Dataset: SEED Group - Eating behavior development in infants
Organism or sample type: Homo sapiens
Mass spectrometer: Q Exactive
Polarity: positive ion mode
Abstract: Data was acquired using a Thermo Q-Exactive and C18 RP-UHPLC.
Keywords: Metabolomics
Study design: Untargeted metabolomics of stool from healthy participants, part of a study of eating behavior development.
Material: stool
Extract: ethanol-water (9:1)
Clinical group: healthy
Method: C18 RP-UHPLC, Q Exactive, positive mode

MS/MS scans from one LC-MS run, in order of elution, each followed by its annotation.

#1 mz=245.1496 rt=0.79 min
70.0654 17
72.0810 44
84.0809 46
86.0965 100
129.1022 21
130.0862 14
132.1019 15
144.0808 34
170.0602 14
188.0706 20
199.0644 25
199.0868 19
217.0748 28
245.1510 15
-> C11H21N2O4+; most likely C11H20N2O4 as [M+H]+. No structure assigned. Class: Carboxylic acids and derivatives. Confidence 0.97.
Annotated peaks: 245.1510 = precursor; 144.0808 = C10H10N+; 132.1019 = C6H14NO2+; 130.0862 = C6H12NO2+; 129.1022 = C6H13N2O+; 86.0965 = C5H12N+; 84.0809 = C5H10N+; 72.0810 = C4H10N+; 70.0654 = C4H8N+

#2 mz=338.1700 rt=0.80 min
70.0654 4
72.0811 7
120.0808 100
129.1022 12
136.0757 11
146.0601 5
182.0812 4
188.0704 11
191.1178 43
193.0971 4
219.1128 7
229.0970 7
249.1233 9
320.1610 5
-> C16H24N3O5+; most likely C16H23N3O5 as [M+H]+. No structure assigned. Confidence 0.95.
Annotated peaks: 320.1610 = C16H22N3O4+ (H2O lost); 249.1233 = C13H17N2O3+ (C3H7NO2 lost); 229.0970 = C13H13N2O2+; 219.1128 = C12H15N2O2+; 193.0971 = C10H13N2O2+; 191.1178 = C11H15N2O+; 188.0704 = C11H10NO2+; 182.0812 = C9H12NO3+; 146.0601 = C9H8NO+; 136.0757 = C8H10NO+; 129.1022 = C6H13N2O+; 120.0808 = C8H10N+; 72.0811 = C4H10N+; 70.0654 = C4H8N+
Ranked candidates for C16H23N3O5 [M+H]+: Ala-Phe-Thr, CC(N)C(=O)NC(Cc1ccccc1)C(=O)NC(C(=O)O)C(C)O (0.09); Phe-Ala-Thr, CC(NC(=O)C(N)Cc1ccccc1)C(=O)NC(C(=O)O)C(C)O (0.04); not listed (0.87)

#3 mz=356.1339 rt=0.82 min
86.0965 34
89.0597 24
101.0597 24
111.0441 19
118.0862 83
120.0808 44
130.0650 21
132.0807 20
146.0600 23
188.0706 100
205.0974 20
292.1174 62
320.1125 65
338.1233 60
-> C16H22NO8+; most likely C16H21NO8 as [M+H]+. No structure assigned. Confidence 0.92.
Annotated peaks: 338.1233 = C16H20NO7+ (H2O lost); 320.1125 = C16H18NO6+ (2 H2O lost); 292.1174 = C15H18NO5+ (CH2O2 + H2O lost); 188.0706 = C11H10NO2+; 146.0600 = C9H8NO+; 132.0807 = C9H10N+; 130.0650 = C9H8N+; 120.0808 = C8H10N+; 118.0862 = C5H12NO2+; 111.0441 = C6H7O2+; 101.0597 = C5H9O2+; 89.0597 = C4H9O2+; 86.0965 = C5H12N+

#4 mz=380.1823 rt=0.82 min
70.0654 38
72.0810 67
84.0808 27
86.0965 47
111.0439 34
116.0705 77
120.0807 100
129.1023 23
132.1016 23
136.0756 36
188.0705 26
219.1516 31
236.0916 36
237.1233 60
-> C18H26N3O6+; most likely C18H25N3O6 as [M+H]+. No structure assigned. Confidence 0.92.
Annotated peaks: 237.1233 = C12H17N2O3+; 236.0916 = C12H14NO4+; 188.0705 = C11H10NO2+; 136.0756 = C8H10NO+; 132.1016 = C6H14NO2+; 129.1023 = C6H13N2O+; 120.0807 = C8H10N+; 116.0705 = C5H10NO2+; 111.0439 = C6H7O2+; 86.0965 = C5H12N+; 84.0808 = C5H10N+; 72.0810 = C4H10N+; 70.0654 = C4H8N+
Ranked candidates for C18H25N3O6 [M+H]+: Thr-Tyr-Pro, CC(O)C(N)C(=O)NC(Cc1ccc(O)cc1)C(=O)N1CCCC1C(=O)O (0.11); Tyr-Thr-Pro, CC(O)C(NC(=O)C(N)Cc1ccc(O)cc1)C(=O)N1CCCC1C(=O)O (0.04); not listed (0.85)

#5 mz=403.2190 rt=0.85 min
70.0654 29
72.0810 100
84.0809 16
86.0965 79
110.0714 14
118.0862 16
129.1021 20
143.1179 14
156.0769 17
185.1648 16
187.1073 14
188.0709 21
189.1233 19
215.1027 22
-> C17H31N4O7+; most likely C17H30N4O7 as [M+H]+. No structure assigned. Confidence 0.93.
Annotated peaks: 215.1027 = C9H15N2O4+; 189.1233 = C8H17N2O3+; 188.0709 = C11H10NO2+; 187.1073 = C8H15N2O3+; 185.1648 = C10H21N2O+; 156.0769 = C6H10N3O2+; 143.1179 = C7H15N2O+; 129.1021 = C6H13N2O+; 118.0862 = C5H12NO2+; 110.0714 = C5H8N3+; 86.0965 = C5H12N+; 84.0809 = C5H10N+; 72.0810 = C4H10N+; 70.0654 = C4H8N+

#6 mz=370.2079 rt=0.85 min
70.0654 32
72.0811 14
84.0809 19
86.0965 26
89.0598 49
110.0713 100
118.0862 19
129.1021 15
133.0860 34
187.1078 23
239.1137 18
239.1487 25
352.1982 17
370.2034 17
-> C16H28N5O5+; most likely C16H27N5O5 as [M+H]+. No structure assigned. Confidence 0.93.
Annotated peaks: 352.1982 = C16H26N5O4+ (H2O lost); 239.1137 = C10H15N4O3+; 187.1078 = C8H15N2O3+; 133.0860 = C6H13O3+; 129.1021 = C6H13N2O+; 118.0862 = C5H12NO2+; 110.0713 = C5H8N3+; 89.0598 = C4H9O2+; 86.0965 = C5H12N+; 84.0809 = C5H10N+; 72.0811 = C4H10N+; 70.0654 = C4H8N+

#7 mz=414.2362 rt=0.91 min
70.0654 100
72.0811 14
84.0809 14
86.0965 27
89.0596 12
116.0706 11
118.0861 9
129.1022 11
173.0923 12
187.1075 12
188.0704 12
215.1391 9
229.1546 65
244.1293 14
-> C18H32N5O6+; most likely C18H31N5O6 as [M+H]+. No structure assigned. Confidence 0.95.
Annotated peaks: 244.1293 = C10H18N3O4+; 229.1546 = C11H21N2O3+; 215.1391 = C10H19N2O3+; 188.0704 = C11H10NO2+; 187.1075 = C8H15N2O3+; 173.0923 = C7H13N2O3+; 129.1022 = C6H13N2O+; 118.0861 = C5H12NO2+; 116.0706 = C5H10NO2+; 89.0596 = C4H9O2+; 86.0965 = C5H12N+; 84.0809 = C5H10N+; 72.0811 = C4H10N+; 70.0654 = C4H8N+

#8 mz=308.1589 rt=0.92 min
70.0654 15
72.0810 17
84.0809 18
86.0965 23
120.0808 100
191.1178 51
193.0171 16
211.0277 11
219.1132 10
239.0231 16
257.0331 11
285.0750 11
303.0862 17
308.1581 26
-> C13H23N3NaO4+; most likely C13H23N3O4 as [M+Na]+. No structure assigned. Class: Carboxylic acids and derivatives. Another ion of the same compound would help confirm this. Confidence 0.91.
Annotated peaks: 308.1581 = precursor; 219.1132 = C12H15N2O2+ (CH8NNaO2 lost); 191.1178 = C11H15N2O+; 120.0808 = C8H10N+; 86.0965 = C5H12N+; 84.0809 = C5H10N+; 72.0810 = C4H10N+; 70.0654 = C4H8N+

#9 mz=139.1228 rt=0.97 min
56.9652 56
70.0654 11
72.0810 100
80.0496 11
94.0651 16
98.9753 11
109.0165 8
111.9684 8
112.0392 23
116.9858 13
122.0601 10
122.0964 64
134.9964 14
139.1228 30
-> Ion formula C8H15N2+; adduct and structure open. Possibly formed in the source. Confidence 0.99.
Annotated peaks: 139.1228 = precursor; 122.0964 = C8H12N+ (NH3 lost); 94.0651 = C6H8N+ (C2H7N lost); 80.0496 = C5H6N+ (C3H9N lost); 72.0810 = C4H10N+ (C4H5N lost); 70.0654 = C4H8N+ (C4H7N lost)

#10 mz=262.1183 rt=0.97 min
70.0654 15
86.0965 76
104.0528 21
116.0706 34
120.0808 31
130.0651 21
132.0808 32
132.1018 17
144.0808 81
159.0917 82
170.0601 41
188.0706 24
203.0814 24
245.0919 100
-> Level 3: C13H15N3O3 | [M+H]+ | Trp-gly or isomer | NC(Cc1c[nH]c2ccccc12)C(=O)NCC(=O)O.
Annotated peaks: 245.0919 = C13H13N2O3+ (NH3 lost); 203.0814 = C11H11N2O2+ (C2H5NO lost); 170.0601 = C11H8NO+ (C2H8N2O2 lost); 159.0917 = C10H11N2+; 144.0808 = C10H10N+; 132.0808 = C9H10N+; 130.0651 = C9H8N+

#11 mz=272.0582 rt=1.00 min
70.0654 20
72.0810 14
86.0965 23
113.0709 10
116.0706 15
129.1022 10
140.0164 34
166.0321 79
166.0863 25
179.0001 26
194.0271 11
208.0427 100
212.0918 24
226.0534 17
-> C11H14NO5S+; most likely C11H13NO5S as [M+H]+. No structure assigned. Confidence 0.81.
Annotated peaks: 226.0534 = C10H12NO3S+ (CH2O2 lost); 212.0918 = C10H14NO4+ (COS lost); 208.0427 = C10H10NO2S+ (CH2O2 + H2O lost); 194.0271 = C9H8NO2S+ (C2H6O3 lost); 179.0001 = C5H7O5S+ (C6H7N lost); 166.0863 = C9H12NO2+; 166.0321 = C8H8NOS+; 140.0164 = C6H6NOS+; 116.0706 = C5H10NO2+; 72.0810 = C4H10N+; 70.0654 = C4H8N+

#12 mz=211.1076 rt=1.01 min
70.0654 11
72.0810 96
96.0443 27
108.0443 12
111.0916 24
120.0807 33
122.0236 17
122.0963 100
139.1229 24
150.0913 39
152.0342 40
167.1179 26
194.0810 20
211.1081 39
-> C10H15N2O3+; most likely C10H14N2O3 as [M+H]+. No structure assigned. Confidence 0.90.
Annotated peaks: 211.1081 = precursor; 194.0810 = C10H12NO3+ (NH3 lost); 167.1179 = C9H15N2O+ (CO2 lost); 152.0342 = C7H6NO3+ (C3H9N lost); 150.0913 = C9H12NO+ (CH3NO2 lost); 139.1229 = C8H15N2+ (C2O3 lost); 122.0963 = C8H12N+ (C2H3NO3 lost); 122.0236 = C6H4NO2+ (C4H11NO lost); 120.0807 = C8H10N+ (C2H5NO3 lost); 111.0916 = C6H11N2+; 108.0443 = C6H6NO+; 96.0443 = C5H6NO+; 72.0810 = C4H10N+; 70.0654 = C4H8N+
Ranked candidates for C10H14N2O3 [M+H]+: NCCCCn1c(C=O)ccc1C(=O)O (in silico) (0.12); not listed (0.88)

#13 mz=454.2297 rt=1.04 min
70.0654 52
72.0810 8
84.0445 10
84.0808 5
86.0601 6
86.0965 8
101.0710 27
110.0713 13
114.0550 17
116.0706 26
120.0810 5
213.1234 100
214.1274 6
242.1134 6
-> C20H32N5O7+; most likely C20H31N5O7 as [M+H]+. No structure assigned. Confidence 0.96.
Annotated peaks: 242.1134 = C10H16N3O4+; 213.1234 = C10H17N2O3+; 120.0810 = C8H10N+; 116.0706 = C5H10NO2+; 114.0550 = C5H8NO2+; 110.0713 = C5H8N3+; 101.0710 = C4H9N2O+; 86.0965 = C5H12N+; 86.0601 = C4H8NO+; 84.0808 = C5H10N+; 84.0445 = C4H6NO+; 72.0810 = C4H10N+; 70.0654 = C4H8N+
Ranked candidates for C20H31N5O7 [M+H]+: CC(=O)NC(C)C(=O)NC(CCC(N)=O)C(=O)N1CCCC1C(=O)N1CCCC1C(=O)O (in silico) (0.22); not listed (0.78)

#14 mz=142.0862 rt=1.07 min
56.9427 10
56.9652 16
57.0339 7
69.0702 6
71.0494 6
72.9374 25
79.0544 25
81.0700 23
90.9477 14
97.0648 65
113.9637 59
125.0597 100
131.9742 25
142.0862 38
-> Ion formula C7H12NO2+; adduct and structure open. Confidence 0.98.
Annotated peaks: 142.0862 = precursor; 125.0597 = C7H9O2+ (NH3 lost); 97.0648 = C6H9O+ (CH3NO lost); 81.0700 = C6H9+ (CH3NO2 lost); 79.0544 = C6H7+ (CH5NO2 lost); 71.0494 = C4H7O+ (C3H5NO lost); 69.0702 = C5H9+ (C2H3NO2 lost); 57.0339 = C3H5O+ (C4H7NO lost)

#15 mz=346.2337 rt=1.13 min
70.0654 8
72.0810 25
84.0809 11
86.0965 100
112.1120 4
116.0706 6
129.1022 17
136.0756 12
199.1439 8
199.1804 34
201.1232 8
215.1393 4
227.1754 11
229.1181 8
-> C16H32N3O5+; most likely C16H31N3O5 as [M+H]+. No structure assigned. Class: Polypeptides. Confidence 0.96.
Annotated peaks: 229.1181 = C10H17N2O4+; 227.1754 = C12H23N2O2+; 215.1393 = C10H19N2O3+; 201.1232 = C9H17N2O3+; 199.1804 = C11H23N2O+; 199.1439 = C10H19N2O2+; 136.0756 = C8H10NO+; 129.1022 = C6H13N2O+; 116.0706 = C5H10NO2+; 86.0965 = C5H12N+; 84.0809 = C5H10N+; 72.0810 = C4H10N+; 70.0654 = C4H8N+

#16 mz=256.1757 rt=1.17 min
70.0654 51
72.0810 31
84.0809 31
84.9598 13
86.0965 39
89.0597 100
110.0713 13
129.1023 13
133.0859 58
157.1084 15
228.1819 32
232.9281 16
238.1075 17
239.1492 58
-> Ion formula C10H26NO6+; adduct and structure open. Confidence 1.00.
Annotated peaks: 239.1492 = C10H23O6+ (NH3 lost); 133.0859 = C6H13O3+; 89.0597 = C4H9O2+

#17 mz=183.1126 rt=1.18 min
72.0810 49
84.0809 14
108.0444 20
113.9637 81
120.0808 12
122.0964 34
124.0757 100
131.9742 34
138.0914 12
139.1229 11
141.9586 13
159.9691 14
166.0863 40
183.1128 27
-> Ion formula C9H15N2O2+; adduct and structure open. Another ion of the same compound would help confirm this. Confidence 0.90.
Annotated peaks: 183.1128 = precursor; 166.0863 = C9H12NO2+ (NH3 lost); 139.1229 = C8H15N2+ (CO2 lost); 138.0914 = C8H12NO+ (CH3NO lost); 124.0757 = C7H10NO+ (C2H5NO lost); 122.0964 = C8H12N+ (CH3NO2 lost); 120.0808 = C8H10N+ (CH5NO2 lost); 108.0444 = C6H6NO+ (C3H9NO lost); 84.0809 = C5H10N+ (C4H5NO2 lost); 72.0810 = C4H10N+

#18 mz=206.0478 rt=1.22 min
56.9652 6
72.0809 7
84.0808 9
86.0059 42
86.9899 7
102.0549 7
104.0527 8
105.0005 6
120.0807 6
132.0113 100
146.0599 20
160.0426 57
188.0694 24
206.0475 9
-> C7H12NO4S+; most likely C7H11NO4S as [M+H]+. No structure assigned. Confidence 0.88.
Annotated peaks: 206.0475 = precursor; 160.0426 = C6H10NO2S+ (CH2O2 lost); 132.0113 = C4H6NO2S+ (C3H6O2 lost); 105.0005 = C3H5O2S+; 104.0527 = C4H10NS+; 102.0549 = C4H8NO2+; 86.9899 = C3H3OS+; 86.0059 = C3H4NS+; 84.0808 = C5H10N+; 72.0809 = C4H10N+
Ranked candidates for C7H11NO4S [M+H]+: 2-ethoxycarbonyl-1,3-thiazolidine-4-carboxylic acid, CCOC(=O)C1NC(C(=O)O)CS1 (0.18); CC(C(=O)O)C1NC(C(=O)O)CS1 (in silico) (0.09); not listed (0.73)

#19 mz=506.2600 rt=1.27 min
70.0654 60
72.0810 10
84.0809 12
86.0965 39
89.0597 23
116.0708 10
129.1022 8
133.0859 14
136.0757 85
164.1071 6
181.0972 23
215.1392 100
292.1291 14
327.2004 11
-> C24H36N5O7+; most likely C24H35N5O7 as [M+H]+. No structure assigned. Confidence 0.94.
Annotated peaks: 292.1291 = C14H18N3O4+; 215.1392 = C10H19N2O3+; 181.0972 = C9H13N2O2+; 164.1071 = C10H14NO+; 136.0757 = C8H10NO+; 129.1022 = C6H13N2O+; 116.0708 = C5H10NO2+; 86.0965 = C5H12N+; 84.0809 = C5H10N+; 72.0810 = C4H10N+; 70.0654 = C4H8N+
Ranked candidates for C24H35N5O7 [M+H]+: CC(C)C(NC(=O)C1CCCN1C(=O)C(CCC(N)=O)NC(=O)C(N)Cc1ccc(O)cc1)C(=O)O (in silico) (0.20); CC(C)C(NC(=O)C(CCC(N)=O)NC(=O)C(N)Cc1ccc(O)cc1)C(=O)N1CCCC1C(=O)O (0.04); not listed (0.76)

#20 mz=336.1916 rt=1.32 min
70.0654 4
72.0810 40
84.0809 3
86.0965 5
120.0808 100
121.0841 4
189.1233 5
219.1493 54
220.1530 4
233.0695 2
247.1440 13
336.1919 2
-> C17H26N3O4+; most likely C17H25N3O4 as [M+H]+. No structure assigned. Confidence 1.00.
Annotated peaks: 336.1919 = precursor; 247.1440 = C14H19N2O2+ (C3H7NO2 lost); 219.1493 = C13H19N2O+; 189.1233 = C8H17N2O3+; 120.0808 = C8H10N+; 86.0965 = C5H12N+; 72.0810 = C4H10N+; 70.0654 = C4H8N+
Ranked candidates for C17H25N3O4 [M+H]+: Phe-Val-Ala, CC(NC(=O)C(NC(=O)C(N)Cc1ccccc1)C(C)C)C(=O)O (0.45); Phe-Ala-Val, CC(NC(=O)C(N)Cc1ccccc1)C(=O)NC(C(=O)O)C(C)C (0.08); not listed (0.47)

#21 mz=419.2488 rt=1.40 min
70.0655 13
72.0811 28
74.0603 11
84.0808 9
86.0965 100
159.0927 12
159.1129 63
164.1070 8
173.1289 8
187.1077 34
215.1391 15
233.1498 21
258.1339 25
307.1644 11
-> C18H35N4O7+; most likely C18H34N4O7 as [M+H]+. No structure assigned. Confidence 0.95.
Annotated peaks: 307.1644 = C16H23N2O4+; 258.1339 = C12H20NO5+; 233.1498 = C10H21N2O4+; 215.1391 = C10H19N2O3+; 187.1077 = C8H15N2O3+; 173.1289 = C8H17N2O2+; 164.1070 = C10H14NO+; 159.1129 = C7H15N2O2+; 86.0965 = C5H12N+; 84.0808 = C5H10N+; 74.0603 = C3H8NO+; 72.0811 = C4H10N+; 70.0655 = C4H8N+

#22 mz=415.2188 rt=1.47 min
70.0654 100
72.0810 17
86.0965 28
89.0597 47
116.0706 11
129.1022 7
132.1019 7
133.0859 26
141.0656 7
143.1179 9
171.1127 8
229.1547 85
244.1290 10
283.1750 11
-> C18H31N4O7+; most likely C18H30N4O7 as [M+H]+. No structure assigned. Confidence 0.95.
Annotated peaks: 244.1290 = C10H18N3O4+; 229.1547 = C11H21N2O3+; 171.1127 = C8H15N2O2+; 143.1179 = C7H15N2O+; 141.0656 = C6H9N2O2+; 133.0859 = C6H13O3+; 132.1019 = C6H14NO2+; 129.1022 = C6H13N2O+; 116.0706 = C5H10NO2+; 89.0597 = C4H9O2+; 86.0965 = C5H12N+; 72.0810 = C4H10N+; 70.0654 = C4H8N+

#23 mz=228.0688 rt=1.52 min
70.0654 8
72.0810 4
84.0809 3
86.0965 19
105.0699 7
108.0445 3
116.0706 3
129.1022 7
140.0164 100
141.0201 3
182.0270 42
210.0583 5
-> C10H14NO3S+; most likely C10H13NO3S as [M+H]+. No structure assigned. Confidence 0.85.
Annotated peaks: 210.0583 = C10H12NO2S+ (H2O lost); 182.0270 = C8H8NO2S+ (C2H6O lost); 140.0164 = C6H6NOS+ (C4H8O2 lost); 105.0699 = C8H9+; 72.0810 = C4H10N+; 70.0654 = C4H8N+

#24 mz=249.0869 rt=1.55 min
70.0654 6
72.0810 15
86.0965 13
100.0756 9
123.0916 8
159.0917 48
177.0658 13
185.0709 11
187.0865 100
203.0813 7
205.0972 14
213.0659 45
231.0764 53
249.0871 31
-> C12H13N2O4+; most likely C12H12N2O4 as [M+H]+. No structure assigned. Confidence 0.90.
Annotated peaks: 249.0871 = precursor; 231.0764 = C12H11N2O3+ (H2O lost); 213.0659 = C12H9N2O2+ (2 H2O lost); 205.0972 = C11H13N2O2+ (CO2 lost); 203.0813 = C11H11N2O2+ (CH2O2 lost); 187.0865 = C11H11N2O+ (CH2O3 lost); 185.0709 = C11H9N2O+ (CH2O2 + H2O lost); 177.0658 = C9H9N2O2+ (C3H4O2 lost); 159.0917 = C10H11N2+ (C2H2O4 lost); 70.0654 = C4H8N+

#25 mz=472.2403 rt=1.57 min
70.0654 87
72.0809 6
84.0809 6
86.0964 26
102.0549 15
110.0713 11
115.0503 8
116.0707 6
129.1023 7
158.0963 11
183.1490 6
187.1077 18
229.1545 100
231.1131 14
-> C20H34N5O8+; most likely C20H33N5O8 as [M+H]+. No structure assigned. Confidence 0.97.
Annotated peaks: 231.1131 = C13H15N2O2+; 229.1545 = C11H21N2O3+; 187.1077 = C8H15N2O3+; 183.1490 = C10H19N2O+; 158.0963 = C11H12N+; 129.1023 = C6H13N2O+; 116.0707 = C5H10NO2+; 115.0503 = C4H7N2O2+; 110.0713 = C5H8N3+; 102.0549 = C4H8NO2+; 86.0964 = C5H12N+; 84.0809 = C5H10N+; 72.0809 = C4H10N+; 70.0654 = C4H8N+

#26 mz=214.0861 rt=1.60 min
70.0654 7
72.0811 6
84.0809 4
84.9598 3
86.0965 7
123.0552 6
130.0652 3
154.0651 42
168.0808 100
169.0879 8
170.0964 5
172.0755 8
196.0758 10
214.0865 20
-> Ion formula C13H12NO2+; adduct and structure open. Confidence 1.00.
Annotated peaks: 214.0865 = precursor; 196.0758 = C13H10NO+ (H2O lost); 172.0755 = C11H10NO+ (C2H2O lost); 170.0964 = C12H12N+ (CO2 lost); 168.0808 = C12H10N+ (CH2O2 lost); 154.0651 = C11H8N+ (C2H4O2 lost)

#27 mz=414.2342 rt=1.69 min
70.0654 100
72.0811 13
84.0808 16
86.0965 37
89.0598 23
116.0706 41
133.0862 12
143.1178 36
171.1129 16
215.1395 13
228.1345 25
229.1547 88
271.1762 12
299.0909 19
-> C18H32N5O6+; most likely C18H31N5O6 as [M+H]+. No structure assigned. Confidence 0.93.
Annotated peaks: 271.1762 = C12H23N4O3+; 229.1547 = C11H21N2O3+; 228.1345 = C10H18N3O3+; 215.1395 = C10H19N2O3+; 171.1129 = C8H15N2O2+; 143.1178 = C7H15N2O+; 133.0862 = C6H13O3+; 116.0706 = C5H10NO2+; 89.0598 = C4H9O2+; 86.0965 = C5H12N+; 84.0808 = C5H10N+; 72.0811 = C4H10N+; 70.0654 = C4H8N+

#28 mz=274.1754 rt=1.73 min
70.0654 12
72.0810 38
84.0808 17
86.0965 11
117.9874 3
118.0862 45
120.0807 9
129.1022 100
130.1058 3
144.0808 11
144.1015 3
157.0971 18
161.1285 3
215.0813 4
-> C12H24N3O4+; most likely C12H23N3O4 as [M+H]+. No structure assigned. Confidence 0.95.
Annotated peaks: 157.0971 = C7H13N2O2+; 144.0808 = C10H10N+; 129.1022 = C6H13N2O+; 120.0807 = C8H10N+; 118.0862 = C5H12NO2+; 86.0965 = C5H12N+; 84.0808 = C5H10N+; 72.0810 = C4H10N+; 70.0654 = C4H8N+
Ranked candidates for C12H23N3O4 [M+H]+: Gly-Val-Val, CC(C)C(NC(=O)C(NC(=O)CN)C(C)C)C(=O)O (0.45); Val-Gly-Val, CC(C)C(N)C(=O)NCC(=O)NC(C(=O)O)C(C)C (0.05); not listed (0.50)

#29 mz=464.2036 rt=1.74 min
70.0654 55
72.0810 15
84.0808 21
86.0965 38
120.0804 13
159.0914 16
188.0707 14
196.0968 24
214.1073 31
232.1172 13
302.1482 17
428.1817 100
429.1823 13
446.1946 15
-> C22H30N3O8+; most likely C22H29N3O8 as [M+H]+. No structure assigned. Confidence 0.98.
Annotated peaks: 446.1946 = C22H28N3O7+ (H2O lost); 428.1817 = C22H26N3O6+ (2 H2O lost); 302.1482 = C16H20N3O3+; 232.1172 = C10H18NO5+; 214.1073 = C10H16NO4+; 196.0968 = C10H14NO3+; 188.0707 = C11H10NO2+; 159.0914 = C10H11N2+; 120.0804 = C8H10N+; 86.0965 = C5H12N+; 84.0808 = C5H10N+; 72.0810 = C4H10N+; 70.0654 = C4H8N+
Ranked candidates for C22H29N3O8 [M+H]+: O=C(O)C(Cc1c[nH]c2ccccc12)NC(=O)C1CCCN1CC(=O)C(O)C(O)C(O)CO (in silico) (0.07); O=C(O)C(Cc1c[nH]c2ccccc12)NC(=O)C1CCCN1CC1(O)OC(CO)C(O)C1O (in silico) (0.04); not listed (0.89)

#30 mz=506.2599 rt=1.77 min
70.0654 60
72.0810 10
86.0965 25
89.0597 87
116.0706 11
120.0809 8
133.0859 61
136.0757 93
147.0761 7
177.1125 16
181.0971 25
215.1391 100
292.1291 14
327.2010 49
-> C24H36N5O7+; most likely C24H35N5O7 as [M+H]+. No structure assigned. Confidence 0.90.
Annotated peaks: 327.2010 = C15H27N4O4+; 292.1291 = C14H18N3O4+; 215.1391 = C10H19N2O3+; 181.0971 = C9H13N2O2+; 147.0761 = C5H11N2O3+; 136.0757 = C8H10NO+; 120.0809 = C8H10N+; 116.0706 = C5H10NO2+; 86.0965 = C5H12N+; 72.0810 = C4H10N+; 70.0654 = C4H8N+
Ranked candidates for C24H35N5O7 [M+H]+: CC(C)C(NC(=O)C1CCCN1C(=O)C(CCC(N)=O)NC(=O)C(N)Cc1ccc(O)cc1)C(=O)O (in silico) (0.20); CC(C)C(NC(=O)C(CCC(N)=O)NC(=O)C(N)Cc1ccc(O)cc1)C(=O)N1CCCC1C(=O)O (0.04); not listed (0.76)

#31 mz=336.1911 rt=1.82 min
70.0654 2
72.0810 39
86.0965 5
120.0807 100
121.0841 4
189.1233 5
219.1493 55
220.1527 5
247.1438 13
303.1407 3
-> C17H26N3O4+; most likely C17H25N3O4 as [M+H]+. No structure assigned. Confidence 1.00.
Annotated peaks: 247.1438 = C14H19N2O2+ (C3H7NO2 lost); 219.1493 = C13H19N2O+; 189.1233 = C8H17N2O3+; 120.0807 = C8H10N+; 86.0965 = C5H12N+; 72.0810 = C4H10N+
Ranked candidates for C17H25N3O4 [M+H]+: Phe-Val-Ala, CC(NC(=O)C(NC(=O)C(N)Cc1ccccc1)C(C)C)C(=O)O (0.45); Phe-Ala-Val, CC(NC(=O)C(N)Cc1ccccc1)C(=O)NC(C(=O)O)C(C)C (0.08); not listed (0.47)

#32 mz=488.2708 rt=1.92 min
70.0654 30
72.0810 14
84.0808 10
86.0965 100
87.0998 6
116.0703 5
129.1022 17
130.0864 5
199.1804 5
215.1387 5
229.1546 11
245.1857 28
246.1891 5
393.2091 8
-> C21H38N5O8+; most likely C21H37N5O8 as [M+H]+. No structure assigned. Confidence 0.91.
Annotated peaks: 245.1857 = C12H25N2O3+; 229.1546 = C11H21N2O3+; 215.1387 = C10H19N2O3+; 199.1804 = C11H23N2O+; 130.0864 = C6H12NO2+; 129.1022 = C6H13N2O+; 116.0703 = C5H10NO2+; 86.0965 = C5H12N+; 84.0808 = C5H10N+; 72.0810 = C4H10N+; 70.0654 = C4H8N+

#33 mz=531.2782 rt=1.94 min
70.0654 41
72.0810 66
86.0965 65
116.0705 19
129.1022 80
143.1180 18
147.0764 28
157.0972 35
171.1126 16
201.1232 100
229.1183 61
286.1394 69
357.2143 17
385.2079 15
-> C22H39N6O9+; most likely C22H38N6O9 as [M+H]+. No structure assigned. Confidence 0.98.
Annotated peaks: 385.2079 = C17H29N4O6+; 357.2143 = C16H29N4O5+; 286.1394 = C12H20N3O5+; 201.1232 = C9H17N2O3+; 171.1126 = C8H15N2O2+; 157.0972 = C7H13N2O2+; 147.0764 = C5H11N2O3+; 143.1180 = C7H15N2O+; 129.1022 = C6H13N2O+; 116.0705 = C5H10NO2+; 86.0965 = C5H12N+; 72.0810 = C4H10N+; 70.0654 = C4H8N+
